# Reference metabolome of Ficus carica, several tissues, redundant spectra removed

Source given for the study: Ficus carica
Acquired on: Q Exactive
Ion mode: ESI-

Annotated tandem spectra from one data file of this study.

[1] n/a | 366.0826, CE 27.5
strong (>30%): 160.0403 [C9H6NO2-]
medium (5-30%): 366.0829 [C16H16NO9- precursor] 161.0438 59.0138 [C2H3O2-]
weak (<5%): 204.0301 [C10H6NO4-] 116.0506
What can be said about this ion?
Ion C16H16NO9-, likely [M-H]- of C16H17NO9; structure open.
Candidates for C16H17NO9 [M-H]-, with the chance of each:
  Xanthurenate-8-O-glucoside, O=C(O)c1cc(O)c2cccc(OC3OC(CO)C(O)C(O)C3O)c2n1: 0.35
  Zeanoside B, O=C(O)c1cc(=O)[nH]c2c(OC3OC(CO)C(O)C(O)C3O)cccc12: 0.16
  O=C(O)c1cc(OC2OC(CO)C(O)C(O)C2O)nc2c(O)cccc12 (in silico): 0.03
  not listed: 0.46

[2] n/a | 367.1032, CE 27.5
strong (>30%): 161.0607 [C10H9O2-] 205.0504 [C11H9O4-]
medium (5-30%): 187.0399 [C11H7O3-] 151.0766 [C9H11O2-] 206.0539 105.0710 [C8H9-] 59.0138 [C2H3O2-] 162.0641
weak (<5%): 367.1031 [C17H19O9- precursor] 159.0452 [C10H7O2-]
What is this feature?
Ion C17H19O9-, likely [M-H]- of C17H20O9; structure open. Likely class: Organooxygen compounds.
Candidates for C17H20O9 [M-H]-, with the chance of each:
  Cnidioside A, O=C(O)CCc1cc2ccoc2cc1OC1OC(CO)C(O)C(O)C1O: 0.15
  O=C(O)CCc1c(OC2OC(CO)C(O)C(O)C2O)ccc2occc12: 0.08
  not listed: 0.77

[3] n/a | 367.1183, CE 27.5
strong (>30%): 367.1183 [C21H19O6- precursor] 151.0036 200.0841 [C13H12O2-•] 215.1074 [C14H15O2-]
medium (5-30%): 107.0139 65.0032 [C4HO-] 63.0240 [C5H3-] 83.0138 [C4H3O2-] 199.0763 [C13H11O2-] 108.0221
weak (<5%): 201.0880 136.0164 164.0114 177.0192 [C9H5O4-]
What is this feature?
Composition C21H19O6-; not identified further.

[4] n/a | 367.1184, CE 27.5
strong (>30%): 349.1078 [C21H17O5- (H2O lost)] 367.1185 [C21H19O6- precursor]
medium (5-30%): 305.0455 350.1110 293.0454 [C17H9O5- (C4H10O lost)] 326.0425
weak (<5%): 294.0529 163.0037 59.0126 69.9992 222.0666 333.0767 188.0103
Identity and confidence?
Composition C21H19O6-; not identified further.

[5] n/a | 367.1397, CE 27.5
strong (>30%): 367.1392 [C18H23O8- precursor] 307.1187 [C16H19O6- (C2H4O2 lost)]
medium (5-30%): 99.0088 [C4H3O3-] 279.1234 [C15H19O5- (C3H4O3 lost)] 59.0138 [C2H3O2-] 177.0553 [C10H9O3-] 71.0137 [C3H3O2-] 137.0247 [C7H5O3-]
weak (<5%): 140.0110 [C6H4O4-•] 205.0865 [C12H13O3-] 349.1284 96.9600 261.1130 [C15H17O4-] 337.1294 [C17H21O7- (CH2O lost)]
Best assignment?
Composition C18H23O8-; not identified further.
